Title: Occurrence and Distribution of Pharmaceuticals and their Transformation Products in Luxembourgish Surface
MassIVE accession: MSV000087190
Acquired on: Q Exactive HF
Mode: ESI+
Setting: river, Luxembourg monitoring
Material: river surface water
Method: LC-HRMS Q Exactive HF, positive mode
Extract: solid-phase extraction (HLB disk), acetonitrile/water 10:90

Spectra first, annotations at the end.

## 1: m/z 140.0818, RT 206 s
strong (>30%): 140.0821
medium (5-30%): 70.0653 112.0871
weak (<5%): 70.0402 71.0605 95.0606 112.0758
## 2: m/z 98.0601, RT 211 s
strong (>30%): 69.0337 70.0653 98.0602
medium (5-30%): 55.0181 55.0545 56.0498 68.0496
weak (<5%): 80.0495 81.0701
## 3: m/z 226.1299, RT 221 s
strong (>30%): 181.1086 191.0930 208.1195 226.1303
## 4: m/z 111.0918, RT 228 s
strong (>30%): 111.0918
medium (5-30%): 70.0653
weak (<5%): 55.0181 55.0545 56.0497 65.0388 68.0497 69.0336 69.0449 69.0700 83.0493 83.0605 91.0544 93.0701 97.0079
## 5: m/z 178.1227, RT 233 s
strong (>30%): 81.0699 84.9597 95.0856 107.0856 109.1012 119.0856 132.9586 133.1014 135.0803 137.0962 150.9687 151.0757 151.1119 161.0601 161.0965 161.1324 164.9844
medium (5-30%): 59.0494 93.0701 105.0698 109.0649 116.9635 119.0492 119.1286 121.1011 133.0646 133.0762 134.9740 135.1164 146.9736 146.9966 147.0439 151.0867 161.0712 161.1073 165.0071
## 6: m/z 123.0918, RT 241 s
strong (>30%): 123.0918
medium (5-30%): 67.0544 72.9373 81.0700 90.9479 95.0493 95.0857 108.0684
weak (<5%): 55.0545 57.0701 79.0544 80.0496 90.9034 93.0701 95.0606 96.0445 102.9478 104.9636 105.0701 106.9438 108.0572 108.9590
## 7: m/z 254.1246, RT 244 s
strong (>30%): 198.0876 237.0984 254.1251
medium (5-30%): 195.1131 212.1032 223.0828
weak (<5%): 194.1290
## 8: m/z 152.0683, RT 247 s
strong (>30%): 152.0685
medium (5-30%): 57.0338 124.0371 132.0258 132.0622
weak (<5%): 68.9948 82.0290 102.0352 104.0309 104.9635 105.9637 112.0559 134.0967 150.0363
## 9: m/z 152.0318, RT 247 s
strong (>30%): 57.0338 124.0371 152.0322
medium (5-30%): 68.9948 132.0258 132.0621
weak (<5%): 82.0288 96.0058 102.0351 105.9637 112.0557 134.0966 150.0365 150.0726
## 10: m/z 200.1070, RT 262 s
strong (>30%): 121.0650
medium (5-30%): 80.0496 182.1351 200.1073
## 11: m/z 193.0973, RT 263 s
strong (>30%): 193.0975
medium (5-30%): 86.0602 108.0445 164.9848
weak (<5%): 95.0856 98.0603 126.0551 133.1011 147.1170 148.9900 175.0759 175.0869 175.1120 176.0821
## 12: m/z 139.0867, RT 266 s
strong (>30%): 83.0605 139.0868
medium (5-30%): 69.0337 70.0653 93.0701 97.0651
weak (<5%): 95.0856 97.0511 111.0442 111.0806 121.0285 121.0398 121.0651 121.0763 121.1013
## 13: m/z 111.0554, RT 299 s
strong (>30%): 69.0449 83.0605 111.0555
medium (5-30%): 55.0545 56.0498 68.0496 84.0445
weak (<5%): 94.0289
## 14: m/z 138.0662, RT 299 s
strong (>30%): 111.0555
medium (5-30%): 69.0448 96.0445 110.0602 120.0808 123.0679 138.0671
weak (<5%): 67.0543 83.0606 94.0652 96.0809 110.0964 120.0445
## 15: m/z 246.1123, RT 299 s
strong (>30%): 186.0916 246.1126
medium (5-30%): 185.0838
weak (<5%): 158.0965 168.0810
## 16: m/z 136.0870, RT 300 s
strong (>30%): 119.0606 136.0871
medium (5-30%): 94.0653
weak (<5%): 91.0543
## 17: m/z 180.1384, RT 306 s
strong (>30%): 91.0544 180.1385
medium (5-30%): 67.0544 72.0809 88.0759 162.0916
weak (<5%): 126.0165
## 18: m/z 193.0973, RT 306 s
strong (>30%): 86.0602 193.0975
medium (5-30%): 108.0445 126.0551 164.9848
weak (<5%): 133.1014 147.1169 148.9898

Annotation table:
1 (140.0818): Ion C6H10N3O+, likely [M+H]+ of C6H9N3O; structure open. Confidence 0.96.
Fragment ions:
140.0821 = precursor
112.0871 = C5H10N3+ (loss of CO)
95.0606 = C5H7N2+ (loss of CH3NO)
71.0605 = C3H7N2+ (loss of C3H3NO)
70.0653 = C4H8N+ (loss of C2H2N2O)
2 (98.0601): The ion is C5H8NO+. Confidence 1.00.
Fragment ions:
98.0602 = precursor
80.0495 = C5H6N+ (loss of H2O)
70.0653 = C4H8N+ (loss of CO)
69.0337 = C4H5O+ (loss of CH3N)
68.0496 = C4H6N+ (loss of CH2O)
56.0498 = C3H6N+ (loss of C2H2O)
55.0545 = C4H7+ (loss of HNCO)
55.0181 = C3H3O+ (loss of C2H5N)
3 (226.1299): Ion C9H16N5O2+, likely [M+H]+ of C9H15N5O2; structure open. Confidence 0.98.
Fragment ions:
226.1303 = precursor
208.1195 = C9H14N5O+ (loss of H2O)
191.0930 = C9H11N4O+ (loss of H2O + NH3)
181.1086 = C8H13N4O+ (loss of CH3NO)
4 (111.0918): The ion is C6H11N2+.
Fragment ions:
111.0918 = precursor
83.0605 = C4H7N2+ (loss of C2H4)
70.0653 = C4H8N+ (loss of C2H3N)
69.0700 = C5H9+ (loss of CH2N2)
69.0449 = C3H5N2+ (loss of C3H6)
68.0497 = C4H6N+ (loss of C2H5N)
65.0388 = C5H5+ (loss of CH6N2)
56.0497 = C3H6N+ (loss of C3H5N)
55.0545 = C4H7+ (loss of C2H4N2)
5 (178.1227): The ion is C11H16NO+. Confidence 0.98.
Fragment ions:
161.0965 = C11H13O+ (loss of NH3)
151.1119 = C10H15O+ (loss of HCN)
137.0962 = C9H13O+ (loss of C2H3N)
135.1164 = C10H15+ (loss of HNCO)
135.0803 = C9H11O+ (loss of C2H5N)
133.1014 = C10H13+ (loss of CH3NO)
133.0646 = C9H9O+ (loss of C2H7N)
121.1011 = C9H13+ (loss of C2H3NO)
119.0856 = C9H11+ (loss of C2H5NO)
119.0492 = C8H7O+ (loss of C3H9N)
109.1012 = C8H13+ (loss of C3H3NO)
109.0649 = C7H9O+ (loss of C4H7N)
107.0856 = C8H11+ (loss of C3H5NO)
105.0698 = C8H9+ (loss of C3H7NO)
95.0856 = C7H11+ (loss of C4H5NO)
93.0701 = C7H9+ (loss of C4H7NO)
81.0699 = C6H9+ (loss of C5H7NO)
59.0494 = C3H7O+ (loss of C8H9N)
6 (123.0918): The ion is C7H11N2+. Confidence 0.97.
Fragment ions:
123.0918 = precursor
108.0684 = C6H8N2+•
95.0606 = C5H7N2+ (loss of C2H4)
81.0700 = C6H9+ (loss of CH2N2)
80.0496 = C5H6N+ (loss of C2H5N)
79.0544 = C6H7+ (loss of CH4N2)
67.0544 = C5H7+ (loss of C2H4N2)
57.0701 = C4H9+ (loss of C3H2N2)
55.0545 = C4H7+ (loss of C3H4N2)
7 (254.1246): Ion C10H16N5O3+, likely [M+H]+ of C10H15N5O3; structure open. Confidence 0.88.
Fragment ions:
254.1251 = precursor
237.0984 = C10H13N4O3+ (loss of NH3)
223.0828 = C9H11N4O3+ (loss of CH5N)
212.1032 = C9H14N3O3+ (loss of CH2N2)
198.0876 = C8H12N3O3+ (loss of C2H4N2)
8 (152.0683): The ion is C6H11NNaO2+. This ion alone may not settle the call.
Fragment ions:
152.0685 = precursor
124.0371 = C4H7NNaO2+ (loss of C2H4)
82.0290 = C4H4NO+ (loss of C2H7NaO)
68.9948 = CH2NaO2+ (loss of C5H9N)
57.0338 = C3H5O+ (loss of C3H6NNaO)
9 (152.0318): The ion is C5H7NNaO3+. This ion alone may not settle the call.
Fragment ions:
152.0322 = precursor
124.0371 = C4H7NNaO2+ (loss of CO)
96.0058 = C2H3NNaO2+ (loss of C3H4O)
82.0288 = C4H4NO+ (loss of CH3NaO2)
68.9948 = CH2NaO2+ (loss of C4H5NO)
57.0338 = C3H5O+ (loss of C2H2NNaO2)
10 (200.1070): Ion C13H14NO+, likely [M]+ of C13H14NO; structure open.
Fragment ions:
200.1073 = precursor
121.0650 = C8H9O+ (loss of C5H5N)
80.0496 = C5H6N+ (loss of C8H8O)
Candidates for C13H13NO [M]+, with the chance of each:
4-(2-pyridin-1-ium-1-ylethyl)phenolate, [O-]c1ccc(CC[n+]2ccccc2)cc1: 0.16
not listed: 0.84
11 (193.0973): The ion is C10H13N2O2+. Confidence 0.99.
Fragment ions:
193.0975 = precursor
175.0869 = C10H11N2O+ (loss of H2O)
126.0551 = C6H8NO2+ (loss of C4H5N)
108.0445 = C6H6NO+ (loss of C4H7NO)
98.0603 = C5H8NO+ (loss of C5H5NO)
95.0856 = C7H11+ (loss of C3H2N2O2)
86.0602 = C4H8NO+ (loss of C6H5NO)
12 (139.0867): The ion is C7H11N2O+. Confidence 1.00.
Fragment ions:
139.0868 = precursor
121.0763 = C7H9N2+ (loss of H2O)
97.0651 = C6H9O+ (loss of CH2N2)
83.0605 = C4H7N2+ (loss of C3H4O)
70.0653 = C4H8N+ (loss of C3H3NO)
69.0337 = C4H5O+ (loss of C3H6N2)
13 (111.0554): The ion is C5H7N2O+. Confidence 1.00.
Fragment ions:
111.0555 = precursor
94.0289 = C5H4NO+ (loss of NH3)
84.0445 = C4H6NO+ (loss of HCN)
83.0605 = C4H7N2+ (loss of CO)
69.0449 = C3H5N2+ (loss of C2H2O)
68.0496 = C4H6N+ (loss of HNCO)
56.0498 = C3H6N+ (loss of C2HNO)
55.0545 = C4H7+ (loss of CN2O)
14 (138.0662): The ion is C6H8N3O+. Confidence 1.00.
Fragment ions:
138.0671 = precursor
111.0555 = C5H7N2O+ (loss of HCN)
96.0445 = C5H6NO+ (loss of CH2N2)
83.0606 = C4H7N2+ (loss of C2HNO)
69.0448 = C3H5N2+ (loss of C3H3NO)
67.0543 = C5H7+ (loss of CHN3O)
15 (246.1123): The ion is C14H16NO3+. Confidence 0.99.
Fragment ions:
246.1126 = precursor
186.0916 = C12H12NO+ (loss of C2H4O2)
185.0838 = C12H11NO+•
168.0810 = C12H10N+ (loss of C2H6O3)
158.0965 = C11H12N+ (loss of C3H4O3)
16 (136.0870): Ion C7H10N3+, likely [M+H]+ of C7H9N3; structure open.
Fragment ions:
136.0871 = precursor
119.0606 = C7H7N2+ (loss of NH3)
94.0653 = C6H8N+ (loss of CH2N2)
Candidates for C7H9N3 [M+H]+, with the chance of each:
2-phenylguanidine, NC(N)=Nc1ccccc1: 0.14
4-aminobenzenecarboximidamide, N=C(N)c1ccc(N)cc1: 0.11
not listed: 0.75
17 (180.1384): The ion is C11H18NO+. Class: Benzene and substituted derivatives.
Fragment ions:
180.1385 = precursor
91.0544 = C7H7+ (loss of C4H11NO)
88.0759 = C4H10NO+ (loss of C7H8)
72.0809 = C4H10N+ (loss of C7H8O)
67.0544 = C5H7+ (loss of C6H11NO)
18 (193.0973): The ion is C10H13N2O2+.
Fragment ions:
193.0975 = precursor
126.0551 = C6H8NO2+ (loss of C4H5N)
108.0445 = C6H6NO+ (loss of C4H7NO)
86.0602 = C4H8NO+ (loss of C6H5NO)
